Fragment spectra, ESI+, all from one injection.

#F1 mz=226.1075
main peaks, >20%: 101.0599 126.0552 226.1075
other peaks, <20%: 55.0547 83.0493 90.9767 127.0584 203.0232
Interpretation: Likely formula C11H15NO4 ([M+H]+, ion C11H16NO4+). Eluted at 54 s.
Annotated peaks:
226.1075 = C11H16NO4+ precursor
126.0552 = C6H8NO2+
101.0599 = C5H9O2+
83.0493 = C5H7O+
55.0547 = C4H7+
Structure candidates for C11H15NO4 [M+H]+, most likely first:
5-(3-hydroxy-2-methyl-4-oxo-1-pyridinyl)pentanoic acid, Cc1c(O)c(=O)ccn1CCCCC(=O)O, p=17%
other, p=83%

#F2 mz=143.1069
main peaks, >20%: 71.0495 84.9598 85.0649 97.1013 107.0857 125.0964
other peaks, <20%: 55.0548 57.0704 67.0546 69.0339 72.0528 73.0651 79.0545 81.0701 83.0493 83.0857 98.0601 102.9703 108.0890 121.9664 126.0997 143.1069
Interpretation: Likely formula C8H14O2 ([M+H]+, ion C8H15O2+). Eluted at 55 s.
Annotated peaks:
143.1069 = C8H15O2+ precursor
125.0964 = C8H13O+ (loss of H2O)
107.0857 = C8H11+ (loss of 2 H2O)
97.1013 = C7H13+ (loss of CH2O2)
85.0649 = C5H9O+ (loss of C3H6O)
83.0857 = C6H11+ (loss of C2H4O2)
83.0493 = C5H7O+ (loss of C3H8O)
81.0701 = C6H9+ (loss of C2H6O2)
79.0545 = C6H7+ (loss of C2H8O2)
73.0651 = C4H9O+ (loss of C4H6O)
71.0495 = C4H7O+ (loss of C4H8O)
69.0339 = C4H5O+ (loss of C4H10O)
67.0546 = C5H7+ (loss of C3H8O2)
57.0704 = C4H9+ (loss of C4H6O2)
55.0548 = C4H7+ (loss of C4H8O2)

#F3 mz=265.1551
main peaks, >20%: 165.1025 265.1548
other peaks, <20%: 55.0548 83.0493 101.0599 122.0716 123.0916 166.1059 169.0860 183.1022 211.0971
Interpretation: Ion formula C14H21N2O3+; adduct and structure open. Eluted at 56 s.
Annotated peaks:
265.1548 = C14H21N2O3+ precursor
183.1022 = C10H15O3+ (loss of C4H6N2)
169.0860 = C9H13O3+ (loss of C5H8N2)
165.1025 = C9H13N2O+
123.0916 = C7H11N2+
101.0599 = C5H9O2+
83.0493 = C5H7O+
55.0548 = C4H7+

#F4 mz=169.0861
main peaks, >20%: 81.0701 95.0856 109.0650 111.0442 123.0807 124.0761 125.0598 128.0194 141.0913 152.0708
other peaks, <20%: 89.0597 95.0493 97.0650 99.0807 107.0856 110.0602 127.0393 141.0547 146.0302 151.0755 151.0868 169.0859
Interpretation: Ion formula C9H13O3+; adduct and structure open. Eluted at 57 s.
Annotated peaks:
169.0859 = C9H13O3+ precursor
151.0755 = C9H11O2+ (loss of H2O)
141.0913 = C8H13O2+ (loss of CO)
141.0547 = C7H9O3+ (loss of C2H4)
127.0393 = C6H7O3+ (loss of C3H6)
125.0598 = C7H9O2+ (loss of C2H4O)
123.0807 = C8H11O+ (loss of CH2O2)
111.0442 = C6H7O2+ (loss of C3H6O)
109.0650 = C7H9O+ (loss of C2H4O2)
107.0856 = C8H11+ (loss of CH2O3)
99.0807 = C6H11O+ (loss of C3H2O2)
97.0650 = C6H9O+ (loss of C3H4O2)
95.0856 = C7H11+ (loss of C2H2O3)
95.0493 = C6H7O+ (loss of C3H6O2)
89.0597 = C4H9O2+ (loss of C5H4O)
81.0701 = C6H9+ (loss of C3H4O3)

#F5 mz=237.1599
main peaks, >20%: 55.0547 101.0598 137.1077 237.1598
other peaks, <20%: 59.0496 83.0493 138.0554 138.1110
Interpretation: Ion formula C13H21N2O2+; adduct and structure open. Eluted at 57 s.
Annotated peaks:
237.1598 = C13H21N2O2+ precursor
138.0554 = C7H8NO2+ (loss of C6H13N)
137.1077 = C8H13N2+
101.0598 = C5H9O2+
83.0493 = C5H7O+
59.0496 = C3H7O+
55.0547 = C4H7+

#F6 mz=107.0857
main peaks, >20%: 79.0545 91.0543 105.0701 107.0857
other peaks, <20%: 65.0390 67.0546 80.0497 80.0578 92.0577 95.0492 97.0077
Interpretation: Ion formula C8H11+; adduct and structure open. Possibly formed in the source. Eluted at 58 s.
Annotated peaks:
107.0857 = C8H11+ precursor
91.0543 = C7H7+ (loss of CH4)
79.0545 = C6H7+ (loss of C2H4)
67.0546 = C5H7+ (loss of C3H4)
65.0390 = C5H5+ (loss of C3H6)

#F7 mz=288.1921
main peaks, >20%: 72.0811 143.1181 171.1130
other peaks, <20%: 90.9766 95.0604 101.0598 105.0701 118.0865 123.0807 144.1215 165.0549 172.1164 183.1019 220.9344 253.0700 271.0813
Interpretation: Likely formula C13H25N3O4 ([M+H]+, ion C13H26N3O4+). Eluted at 59 s.
Annotated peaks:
183.1019 = C10H15O3+
171.1130 = C8H15N2O2+
143.1181 = C7H15N2O+
123.0807 = C8H11O+
118.0865 = C5H12NO2+
105.0701 = C8H9+
101.0598 = C5H9O2+
95.0604 = C5H7N2+
72.0811 = C4H10N+
Structure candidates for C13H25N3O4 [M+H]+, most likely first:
Ala-Val-Val, CC(N)C(=O)NC(C(=O)NC(C(=O)O)C(C)C)C(C)C, p=51%
other, p=49%

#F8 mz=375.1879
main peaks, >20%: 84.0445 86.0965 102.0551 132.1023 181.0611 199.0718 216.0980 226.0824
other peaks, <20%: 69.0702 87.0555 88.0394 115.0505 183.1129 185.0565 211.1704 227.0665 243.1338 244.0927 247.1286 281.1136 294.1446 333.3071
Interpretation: Likely formula C15H26N4O7 ([M+H]+, ion C15H27N4O7+). Eluted at 60 s.
Annotated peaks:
294.1446 = C14H20N3O4+ (loss of CH7NO3)
281.1136 = C13H17N2O5+ (loss of C2H10N2O2)
247.1286 = C10H19N2O5+
244.0927 = C9H14N3O5+
243.1338 = C11H19N2O4+
227.0665 = C9H11N2O5+
226.0824 = C9H12N3O4+
216.0980 = C8H14N3O4+
211.1704 = C13H23O2+
199.0718 = C8H11N2O4+
185.0565 = C7H9N2O4+
183.1129 = C9H15N2O2+
181.0611 = C8H9N2O3+
132.1023 = C6H14NO2+
115.0505 = C4H7N2O2+
102.0551 = C4H8NO2+
88.0394 = C3H6NO2+
87.0555 = C3H7N2O+
86.0965 = C5H12N+
84.0445 = C4H6NO+
69.0702 = C5H9+
Structure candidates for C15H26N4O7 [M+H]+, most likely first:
Asn-Glu-Ile, CCC(C)C(NC(=O)C(CCC(=O)O)NC(=O)C(N)CC(N)=O)C(=O)O, p=9%
Asn-Glu-Leu, CC(C)CC(NC(=O)C(CCC(=O)O)NC(=O)C(N)CC(N)=O)C(=O)O, p=6%
other, p=85%

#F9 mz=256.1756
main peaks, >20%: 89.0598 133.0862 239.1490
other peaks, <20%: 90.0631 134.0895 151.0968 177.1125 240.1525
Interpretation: C10H22O6, seen as [M+NH4]+; assigned to pentaethylene glycol, OCCOCCOCCOCCOCCO. Eluted at 60 s.
Annotated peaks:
239.1490 = C10H23O6+ (loss of NH3)
177.1125 = C8H17O4+ (loss of C2H9NO2)
151.0968 = C6H15O4+
133.0862 = C6H13O3+
89.0598 = C4H9O2+
Structure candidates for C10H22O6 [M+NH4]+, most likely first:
pentaethylene glycol, OCCOCCOCCOCCOCCO, p=91%
other, p=9%

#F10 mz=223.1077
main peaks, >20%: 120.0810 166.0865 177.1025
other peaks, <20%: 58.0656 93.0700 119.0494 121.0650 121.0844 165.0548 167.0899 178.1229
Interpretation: [M+H]+ of Glycyl-L-phenylalanine (C11H14N2O3); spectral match. NCC(=O)NC(Cc1ccccc1)C(=O)O. Eluted at 62 s.
Annotated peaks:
177.1025 = C10H13N2O+ (loss of CH2O2)
166.0865 = C9H12NO2+ (loss of C2H3NO)
165.0548 = C9H9O3+ (loss of C2H6N2)
121.0650 = C8H9O+
120.0810 = C8H10N+ phenylalanine immonium
119.0494 = C8H7O+
93.0700 = C7H9+
58.0656 = C3H8N+

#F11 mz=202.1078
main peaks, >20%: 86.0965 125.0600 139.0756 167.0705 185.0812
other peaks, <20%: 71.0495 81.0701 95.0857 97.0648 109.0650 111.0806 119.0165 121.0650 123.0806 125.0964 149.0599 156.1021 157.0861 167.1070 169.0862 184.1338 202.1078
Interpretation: Ion formula C9H16NO4+; adduct and structure open. Eluted at 63 s.
Annotated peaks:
202.1078 = C9H16NO4+ precursor
185.0812 = C9H13O4+ (loss of NH3)
167.0705 = C9H11O3+ (loss of H2O + NH3)
157.0861 = C8H13O3+ (loss of CH3NO)
156.1021 = C8H14NO2+ (loss of CH2O2)
149.0599 = C9H9O2+ (loss of 2 H2O + NH3)
139.0756 = C8H11O2+ (loss of CH5NO2)
125.0964 = C8H13O+ (loss of CH3NO3)
125.0600 = C7H9O2+ (loss of C2H7NO2)
123.0806 = C8H11O+ (loss of CH5NO3)
121.0650 = C8H9O+ (loss of CH7NO3)
111.0806 = C7H11O+ (loss of C2H5NO3)
109.0650 = C7H9O+ (loss of C2H7NO3)
97.0648 = C6H9O+
95.0857 = C7H11+
81.0701 = C6H9+
71.0495 = C4H7O+

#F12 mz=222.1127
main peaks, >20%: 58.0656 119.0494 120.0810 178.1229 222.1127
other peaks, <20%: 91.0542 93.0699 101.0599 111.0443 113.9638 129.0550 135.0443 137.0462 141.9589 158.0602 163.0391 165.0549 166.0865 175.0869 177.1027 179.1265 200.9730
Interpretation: Ion formula C12H16NO3+; adduct and structure open. Eluted at 67 s.
Annotated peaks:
222.1127 = C12H16NO3+ precursor
178.1229 = C11H16NO+ (loss of CO2)
166.0865 = C9H12NO2+ (loss of C3H4O)
165.0549 = C9H9O3+ (loss of C3H7N)
163.0391 = C9H7O3+ (loss of C3H9N)
158.0602 = C10H8NO+ (loss of C2H8O2)
135.0443 = C8H7O2+ (loss of C4H9NO)
129.0550 = C6H9O3+ (loss of C6H7N)
120.0810 = C8H10N+
119.0494 = C8H7O+
111.0443 = C6H7O2+
101.0599 = C5H9O2+
93.0699 = C7H9+
91.0542 = C7H7+
58.0656 = C3H8N+

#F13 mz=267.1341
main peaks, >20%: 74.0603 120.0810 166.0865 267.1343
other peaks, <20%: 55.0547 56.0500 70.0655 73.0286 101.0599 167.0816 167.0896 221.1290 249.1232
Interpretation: C13H18N2O4, [M+H]+: H-Thr-Phe-OH or an isomer (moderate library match). CC(O)C(N)C(=O)NC(Cc1ccccc1)C(=O)O. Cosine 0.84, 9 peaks. Eluted at 68 s.
Annotated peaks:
267.1343 = C13H19N2O4+ precursor
249.1232 = C13H17N2O3+ (loss of H2O)
221.1290 = C12H17N2O2+ (loss of CH2O2)
166.0865 = C9H12NO2+
120.0810 = C8H10N+
74.0603 = C3H8NO+
73.0286 = C3H5O2+
70.0655 = C4H8N+
56.0500 = C3H6N+

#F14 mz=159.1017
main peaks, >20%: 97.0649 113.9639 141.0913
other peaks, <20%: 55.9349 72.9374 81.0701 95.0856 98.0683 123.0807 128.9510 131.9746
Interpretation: Likely formula C8H14O3 ([M+H]+, ion C8H15O3+). Eluted at 72 s.
Annotated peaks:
141.0913 = C8H13O2+ (loss of H2O)
123.0807 = C8H11O+ (loss of 2 H2O)
97.0649 = C6H9O+ (loss of C2H6O2)
95.0856 = C7H11+ (loss of CH2O2 + H2O)
81.0701 = C6H9+ (loss of C2H6O3)

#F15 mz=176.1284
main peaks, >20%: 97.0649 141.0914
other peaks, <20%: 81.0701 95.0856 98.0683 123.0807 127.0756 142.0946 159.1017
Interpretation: Likely formula C8H14O3 ([M+NH4]+, ion C8H18NO3+). Eluted at 73 s.
Annotated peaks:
159.1017 = C8H15O3+ (loss of NH3)
141.0914 = C8H13O2+ (loss of H2O + NH3)
127.0756 = C7H11O2+ (loss of CH7NO)
123.0807 = C8H11O+ (loss of 2 H2O + NH3)
97.0649 = C6H9O+ (loss of C2H9NO2)
95.0856 = C7H11+ (loss of CH7NO3)
81.0701 = C6H9+ (loss of C2H9NO3)
Structure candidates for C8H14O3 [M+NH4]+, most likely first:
5-ethyl-5-[(1R)-1-hydroxyethyl]oxolan-2-one, CCC1(C(C)O)CCC(=O)O1, p=5%
4-ethyl-5-oxohexanoic acid, CCC(CCC(=O)O)C(C)=O, p=5%
6-(1-hydroxyethyl)-5-methyloxan-2-one, CC(O)C1OC(=O)CCC1C, p=4%
other, p=86%

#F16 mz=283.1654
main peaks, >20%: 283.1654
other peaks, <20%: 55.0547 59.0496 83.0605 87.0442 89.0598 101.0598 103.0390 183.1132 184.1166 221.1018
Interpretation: Best ion formula, uncertain: C14H23N2O4+. Eluted at 75 s.
Annotated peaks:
283.1654 = C14H23N2O4+ precursor
183.1132 = C9H15N2O2+
103.0390 = C4H7O3+
101.0598 = C5H9O2+
87.0442 = C4H7O2+
83.0605 = C4H7N2+
59.0496 = C3H7O+
55.0547 = C4H7+
Structure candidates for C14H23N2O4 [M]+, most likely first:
Cc1n(CCCCC(=O)O)cc[n+]1CCCCC(=O)O (in silico), p=16%
other, p=84%

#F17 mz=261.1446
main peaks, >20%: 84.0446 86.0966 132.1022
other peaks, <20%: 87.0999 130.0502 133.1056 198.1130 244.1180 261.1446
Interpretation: Level 2: gamma-Glutamylleucine | C11H20N2O5 | [M+H]+ | CC(C)CC(N=C(O)CCC(N)C(=O)O)C(=O)O A positional isomer or stereoisomer could give the same spectrum. Eluted at 75 s.
Annotated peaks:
261.1446 = C11H21N2O5+ precursor
244.1180 = C11H18NO5+ (loss of NH3)
198.1130 = C10H16NO3+ (loss of CH5NO2)
132.1022 = C6H14NO2+
130.0502 = C5H8NO3+
86.0966 = C5H12N+
84.0446 = C4H6NO+

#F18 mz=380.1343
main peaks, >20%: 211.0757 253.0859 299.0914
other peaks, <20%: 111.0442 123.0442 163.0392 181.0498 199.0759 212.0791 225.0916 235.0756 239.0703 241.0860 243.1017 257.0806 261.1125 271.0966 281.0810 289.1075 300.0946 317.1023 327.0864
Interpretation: Best ion formula, uncertain: C18H22NO8+. Eluted at 76 s.
Annotated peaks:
327.0864 = C18H15O6+ (loss of 2 H2O + NH3)
317.1023 = C17H17O6+ (loss of CH5NO2)
299.0914 = C17H15O5+ (loss of CH7NO3)
289.1075 = C16H17O5+ (loss of C2H5NO3)
281.0810 = C17H13O4+ (loss of CH9NO4)
271.0966 = C16H15O4+
261.1125 = C15H17O4+
257.0806 = C15H13O4+
253.0859 = C16H13O3+
243.1017 = C15H15O3+
241.0860 = C15H13O3+
239.0703 = C15H11O3+
235.0756 = C16H11O2+
225.0916 = C15H13O2+
211.0757 = C14H11O2+
199.0759 = C13H11O2+
181.0498 = C9H9O4+
163.0392 = C9H7O3+
123.0442 = C7H7O2+
111.0442 = C6H7O2+

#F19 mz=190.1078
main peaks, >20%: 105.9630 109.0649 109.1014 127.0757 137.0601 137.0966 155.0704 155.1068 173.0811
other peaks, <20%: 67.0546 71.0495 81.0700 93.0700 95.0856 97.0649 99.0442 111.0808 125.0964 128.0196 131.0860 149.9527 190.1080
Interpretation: Ion formula C8H16NO4+; adduct and structure open. Eluted at 78 s.
Annotated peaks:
190.1080 = C8H16NO4+ precursor
173.0811 = C8H13O4+ (loss of NH3)
155.0704 = C8H11O3+ (loss of H2O + NH3)
137.0601 = C8H9O2+ (loss of 2 H2O + NH3)
127.0757 = C7H11O2+ (loss of CH5NO2)
111.0808 = C7H11O+ (loss of CH5NO3)
109.0649 = C7H9O+ (loss of CH7NO3)
99.0442 = C5H7O2+ (loss of C3H9NO2)
97.0649 = C6H9O+ (loss of C2H7NO3)
95.0856 = C7H11+ (loss of CH5NO4)
93.0700 = C7H9+ (loss of CH7NO4)
81.0700 = C6H9+
71.0495 = C4H7O+
67.0546 = C5H7+

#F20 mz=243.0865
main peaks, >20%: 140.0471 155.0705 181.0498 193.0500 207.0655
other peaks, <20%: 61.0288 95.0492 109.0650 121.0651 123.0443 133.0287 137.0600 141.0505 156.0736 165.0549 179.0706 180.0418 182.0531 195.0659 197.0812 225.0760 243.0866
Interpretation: Likely formula C11H14O6 ([M+H]+, ion C11H15O6+). Likely class: Organooxygen compounds. Eluted at 82 s.
Annotated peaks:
243.0866 = C11H15O6+ precursor
225.0760 = C11H13O5+ (loss of H2O)
207.0655 = C11H11O4+ (loss of 2 H2O)
197.0812 = C10H13O4+ (loss of CH2O2)
195.0659 = C10H11O4+ (loss of CH4O2)
193.0500 = C10H9O4+ (loss of CH6O2)
181.0498 = C9H9O4+ (loss of C2H6O2)
180.0418 = C9H8O4+•
179.0706 = C10H11O3+ (loss of CH2O2 + H2O)
165.0549 = C9H9O3+ (loss of C2H6O3)
155.0705 = C8H11O3+ (loss of C3H4O3)
140.0471 = C7H8O3+•
137.0600 = C8H9O2+
133.0287 = C8H5O2+
123.0443 = C7H7O2+
121.0651 = C8H9O+
109.0650 = C7H9O+
95.0492 = C6H7O+
61.0288 = C2H5O2+
Structure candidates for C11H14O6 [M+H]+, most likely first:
2,3-dihydroxy-1-(4-hydroxy-3,5-dimethoxyphenyl)propan-1-one, COc1cc(C(=O)C(O)CO)cc(OC)c1O, p=48%
methyl 2-hydroxy-2-(4-hydroxy-3,5-dimethoxyphenyl)acetate, COC(=O)C(O)c1cc(OC)c(O)c(OC)c1, p=4%
other, p=48%

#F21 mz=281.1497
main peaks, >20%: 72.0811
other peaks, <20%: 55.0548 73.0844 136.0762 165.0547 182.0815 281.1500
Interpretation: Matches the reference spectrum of Val-Tyr. Formula C14H20N2O4, ion [M+H]+, structure CC(C)C(N)C(=O)NC(Cc1ccc(O)cc1)C(=O)O. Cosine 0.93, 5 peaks. Eluted at 83 s.
Annotated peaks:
281.1500 = C14H21N2O4+ precursor
182.0815 = C9H12NO3+ (loss of C5H9NO)
165.0547 = C9H9O3+
136.0762 = C8H10NO+ tyrosine immonium
72.0811 = C4H10N+ valine immonium
55.0548 = C4H7+

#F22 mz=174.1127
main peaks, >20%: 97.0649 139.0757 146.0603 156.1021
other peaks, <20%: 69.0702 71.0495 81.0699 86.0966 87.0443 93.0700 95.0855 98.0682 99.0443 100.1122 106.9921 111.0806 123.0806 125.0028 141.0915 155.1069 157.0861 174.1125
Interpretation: Ion formula C8H16NO3+; adduct and structure open. Eluted at 84 s.
Annotated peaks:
174.1125 = C8H16NO3+ precursor
157.0861 = C8H13O3+ (loss of NH3)
156.1021 = C8H14NO2+ (loss of H2O)
139.0757 = C8H11O2+ (loss of H2O + NH3)
111.0806 = C7H11O+ (loss of CH5NO2)
99.0443 = C5H7O2+ (loss of C3H9NO)
97.0649 = C6H9O+ (loss of C2H7NO2)
95.0855 = C7H11+ (loss of CH5NO3)
93.0700 = C7H9+ (loss of CH7NO3)
87.0443 = C4H7O2+ (loss of C4H9NO)
81.0699 = C6H9+ (loss of C2H7NO3)
71.0495 = C4H7O+
69.0702 = C5H9+

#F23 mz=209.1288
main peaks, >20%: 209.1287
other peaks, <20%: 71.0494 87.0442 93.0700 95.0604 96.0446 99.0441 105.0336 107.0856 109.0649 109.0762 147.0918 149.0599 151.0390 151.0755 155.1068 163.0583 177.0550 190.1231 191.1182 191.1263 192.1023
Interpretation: Ion formula C11H17N2O2+; adduct and structure open. Eluted at 85 s.
Annotated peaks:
209.1287 = C11H17N2O2+ precursor
192.1023 = C11H14NO2+ (loss of NH3)
191.1182 = C11H15N2O+ (loss of H2O)
155.1068 = C9H15O2+ (loss of C2H2N2)
151.0755 = C9H11O2+ (loss of C2H6N2)
149.0599 = C9H9O2+ (loss of C2H8N2)
147.0918 = C9H11N2+ (loss of C2H6O2)
109.0762 = C6H9N2+
109.0649 = C7H9O+
107.0856 = C8H11+
105.0336 = C7H5O+
99.0441 = C5H7O2+
96.0446 = C5H6NO+
95.0604 = C5H7N2+
93.0700 = C7H9+
87.0442 = C4H7O2+
71.0494 = C4H7O+

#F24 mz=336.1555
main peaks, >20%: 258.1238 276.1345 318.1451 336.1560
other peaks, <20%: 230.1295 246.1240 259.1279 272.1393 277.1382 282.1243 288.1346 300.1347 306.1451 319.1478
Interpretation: Likely formula C16H21N3O5 ([M+H]+, ion C16H22N3O5+). Eluted at 88 s.
Annotated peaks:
336.1560 = C16H22N3O5+ precursor
318.1451 = C16H20N3O4+ (loss of H2O)
306.1451 = C15H20N3O4+ (loss of CH2O)
300.1347 = C16H18N3O3+ (loss of 2 H2O)
288.1346 = C15H18N3O3+ (loss of CH4O2)
282.1243 = C16H16N3O2+ (loss of 3 H2O)
276.1345 = C14H18N3O3+ (loss of C2H4O2)
272.1393 = C15H18N3O2+ (loss of CH2O2 + H2O)
258.1238 = C14H16N3O2+ (loss of C2H6O3)
246.1240 = C13H16N3O2+ (loss of C3H6O3)
230.1295 = C13H16N3O+

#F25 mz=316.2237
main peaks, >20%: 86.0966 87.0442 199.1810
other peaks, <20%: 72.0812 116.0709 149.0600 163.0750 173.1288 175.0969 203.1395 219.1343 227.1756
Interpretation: Likely formula C15H29N3O4 ([M+H]+, ion C15H30N3O4+). Eluted at 89 s.
Annotated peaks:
227.1756 = C12H23N2O2+ (loss of C3H7NO2)
219.1343 = C9H19N2O4+ (loss of C6H11N)
203.1395 = C9H19N2O3+
199.1810 = C11H23N2O+
175.0969 = C8H15O4+
173.1288 = C8H17N2O2+
163.0750 = C10H11O2+
149.0600 = C9H9O2+
116.0709 = C5H10NO2+
87.0442 = C4H7O2+
86.0966 = C5H12N+
72.0812 = C4H10N+
Structure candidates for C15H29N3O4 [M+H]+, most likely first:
Ile-Ala-Ile, CCC(C)C(N)C(=O)NC(C)C(=O)NC(C(=O)O)C(C)CC, p=5%
Ile-Ile-Ala, CCC(C)C(N)C(=O)NC(C(=O)NC(C)C(=O)O)C(C)CC, p=4%
Leu-Ala-Ile, CCC(C)C(NC(=O)C(C)NC(=O)C(N)CC(C)C)C(=O)O, p=4%
Ile-Leu-Ala, CCC(C)C(N)C(=O)NC(CC(C)C)C(=O)NC(C)C(=O)O, p=4%
other, p=83%

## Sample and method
Organism or sample type: Homo sapiens
Mass spectrometer: Q Exactive
Study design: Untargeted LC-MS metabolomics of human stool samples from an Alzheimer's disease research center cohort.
Material: stool
Project: U19 Stanford ADRC Samples
Accession: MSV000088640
